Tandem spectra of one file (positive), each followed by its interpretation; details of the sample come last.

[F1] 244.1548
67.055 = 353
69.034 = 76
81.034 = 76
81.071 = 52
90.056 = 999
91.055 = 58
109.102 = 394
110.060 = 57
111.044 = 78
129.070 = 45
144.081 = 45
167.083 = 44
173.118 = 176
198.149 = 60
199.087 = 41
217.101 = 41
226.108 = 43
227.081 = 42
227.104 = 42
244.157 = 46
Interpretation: Composition C12H22NO4+; not identified further. Likely class: Carboxylic acids and derivatives. Eluted at 1249 s.
Assigned peaks: 244.157: precursor; 198.149: C11H20NO2+; 173.118: C9H17O3+; 144.081: C10H10N+; 129.070: C10H9+; 111.044: C6H7O2+; 110.060: C6H8NO+; 109.102: C8H13+; 91.055: C7H7+; 90.056: C3H8NO2+; 81.071: C6H9+; 81.034: C5H5O+; 69.034: C4H5O+; 67.055: C5H7+

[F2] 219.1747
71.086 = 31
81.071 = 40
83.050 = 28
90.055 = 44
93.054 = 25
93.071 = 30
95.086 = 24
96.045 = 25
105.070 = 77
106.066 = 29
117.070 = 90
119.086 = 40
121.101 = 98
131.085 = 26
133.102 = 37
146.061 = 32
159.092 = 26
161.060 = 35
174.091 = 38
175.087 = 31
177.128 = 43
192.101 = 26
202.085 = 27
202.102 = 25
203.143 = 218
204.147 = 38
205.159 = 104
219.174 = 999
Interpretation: Composition C15H23O+; not identified further. Eluted at 1250 s.
Assigned peaks: 219.174: precursor; 205.159: C14H21O+; 203.143: C14H19O+; 177.128: C12H17O+; 133.102: C10H13+; 121.101: C9H13+; 119.086: C9H11+; 117.070: C9H9+; 105.070: C8H9+; 95.086: C7H11+; 93.071: C7H9+; 83.050: C5H7O+; 81.071: C6H9+; 71.086: C5H11+
Structure candidates for C15H24O2 [M+H-H2O]+, most likely first: 3,5-Di-tert-butyl-4-hydroxybenzyl alcohol, CC(C)(C)c1cc(CO)cc(C(C)(C)C)c1O: 0.07; 2,6-di-tert-butyl-4-methoxyphenol, COc1cc(C(C)(C)C)c(O)c(C(C)(C)C)c1: 0.04; something else: 0.89

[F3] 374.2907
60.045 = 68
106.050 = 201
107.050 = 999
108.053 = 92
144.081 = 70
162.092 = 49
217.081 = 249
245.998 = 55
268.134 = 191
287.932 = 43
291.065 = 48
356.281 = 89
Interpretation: C20H40NO5+; most likely C20H39NO5 as [M+H]+. No structure assigned. Eluted at 1255 s.
Assigned peaks: 356.281: C20H38NO4+; 162.092: C10H12NO+; 144.081: C10H10N+; 107.050: C7H7O+; 106.050: C3H8NO3+; 60.045: C2H6NO+
Structure candidates for C20H39NO5 [M+H]+, most likely first: CCCCCCCCCCCCCCC(O)CC(=O)NC(CO)C(=O)O (in silico): 0.07; something else: 0.93

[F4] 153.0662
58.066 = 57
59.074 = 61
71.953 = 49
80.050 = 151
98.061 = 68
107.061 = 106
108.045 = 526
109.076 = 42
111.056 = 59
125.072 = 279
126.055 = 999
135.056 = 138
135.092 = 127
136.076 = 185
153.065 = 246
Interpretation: Composition C7H9N2O2+; not identified further. Eluted at 1256 s.
Assigned peaks: 153.065: precursor; 135.056: C7H7N2O+; 126.055: C6H8NO2+; 125.072: C6H9N2O+; 111.056: C5H7N2O+; 109.076: C6H9N2+; 108.045: C6H6NO+; 107.061: C6H7N2+; 98.061: C5H8NO+; 80.050: C5H6N+

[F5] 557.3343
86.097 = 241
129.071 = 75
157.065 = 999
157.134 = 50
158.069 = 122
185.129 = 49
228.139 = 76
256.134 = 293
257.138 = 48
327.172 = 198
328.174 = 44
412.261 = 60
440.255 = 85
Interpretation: C30H45N4O6+; most likely C30H44N4O6 as [M+H]+. No structure assigned. Eluted at 1257 s.
Assigned peaks: 412.261: C24H34N3O3+; 327.172: C19H23N2O3+; 256.134: C16H18NO2+; 185.129: C9H17N2O2+; 157.134: C8H17N2O+; 157.065: C11H9O+; 129.071: C10H9+; 86.097: C5H12N+
Structure candidates for C30H44N4O6 [M+H]+, most likely first: Turnagainolide B, CCC(C)C1NC(=O)C(C)NC(=O)C(C(C)C)NC(=O)CC(C=Cc2ccccc2)OC(=O)C(C(C)C)NC1=O: 0.30; CCC(C)C(NC(=O)C(C)NC(=O)C(NC(=O)C=CC=Cc1ccccc1)C(C)C)C(=O)NC(C(=O)O)C(C)C (in silico): 0.08; something else: 0.62

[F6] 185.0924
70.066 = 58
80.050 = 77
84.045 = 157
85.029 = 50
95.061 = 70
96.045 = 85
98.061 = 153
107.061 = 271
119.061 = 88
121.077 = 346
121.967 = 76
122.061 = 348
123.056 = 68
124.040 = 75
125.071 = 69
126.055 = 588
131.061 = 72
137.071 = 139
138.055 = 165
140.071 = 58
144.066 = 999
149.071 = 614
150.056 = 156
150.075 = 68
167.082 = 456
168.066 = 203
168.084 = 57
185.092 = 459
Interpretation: Composition C8H13N2O3+; not identified further. Eluted at 1259 s.
Assigned peaks: 185.092: precursor; 168.066: C8H10NO3+; 167.082: C8H11N2O2+; 150.056: C8H8NO2+; 149.071: C8H9N2O+; 144.066: C6H10NO3+; 140.071: C7H10NO2+; 138.055: C7H8NO2+; 137.071: C7H9N2O+; 131.061: C8H7N2+; 126.055: C6H8NO2+; 125.071: C6H9N2O+; 124.040: C6H6NO2+; 123.056: C6H7N2O+; 122.061: C7H8NO+; 121.077: C7H9N2+; 119.061: C7H7N2+; 107.061: C6H7N2+; 98.061: C5H8NO+; 96.045: C5H6NO+; 95.061: C5H7N2+; 85.029: C4H5O2+; 84.045: C4H6NO+; 80.050: C5H6N+; 70.066: C4H8N+

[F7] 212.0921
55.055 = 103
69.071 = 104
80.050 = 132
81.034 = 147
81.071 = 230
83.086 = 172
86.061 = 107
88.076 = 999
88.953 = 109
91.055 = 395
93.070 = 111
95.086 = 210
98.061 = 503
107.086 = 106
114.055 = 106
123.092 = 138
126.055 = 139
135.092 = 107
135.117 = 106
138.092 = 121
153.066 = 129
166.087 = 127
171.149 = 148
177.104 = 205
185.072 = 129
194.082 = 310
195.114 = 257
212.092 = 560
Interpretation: Composition C10H14NO4+; not identified further. Eluted at 1260 s.
Assigned peaks: 212.092: precursor; 194.082: C10H12NO3+; 166.087: C9H12NO2+; 138.092: C8H12NO+; 126.055: C6H8NO2+; 114.055: C5H8NO2+; 107.086: C8H11+; 98.061: C5H8NO+; 95.086: C7H11+; 93.070: C7H9+; 91.055: C7H7+; 88.076: C4H10NO+; 86.061: C4H8NO+; 83.086: C6H11+; 81.071: C6H9+; 81.034: C5H5O+; 80.050: C5H6N+; 69.071: C5H9+; 55.055: C4H7+

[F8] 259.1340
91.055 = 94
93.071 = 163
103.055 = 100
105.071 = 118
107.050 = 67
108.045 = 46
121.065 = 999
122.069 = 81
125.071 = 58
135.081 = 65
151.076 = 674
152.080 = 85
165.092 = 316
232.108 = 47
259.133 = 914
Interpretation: C16H19O3+; most likely C16H18O3 as [M+H]+. No structure assigned. Likely class: Stilbenes. Eluted at 1263 s.
Assigned peaks: 259.133: precursor; 165.092: C10H13O2+; 151.076: C9H11O2+; 135.081: C9H11O+; 121.065: C8H9O+; 107.050: C7H7O+; 105.071: C8H9+; 103.055: C8H7+; 93.071: C7H9+; 91.055: C7H7+

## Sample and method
Sample origin: Cyrtopodium glutiniferum
Mass spectrometer: Q Exactive Plus
Preparation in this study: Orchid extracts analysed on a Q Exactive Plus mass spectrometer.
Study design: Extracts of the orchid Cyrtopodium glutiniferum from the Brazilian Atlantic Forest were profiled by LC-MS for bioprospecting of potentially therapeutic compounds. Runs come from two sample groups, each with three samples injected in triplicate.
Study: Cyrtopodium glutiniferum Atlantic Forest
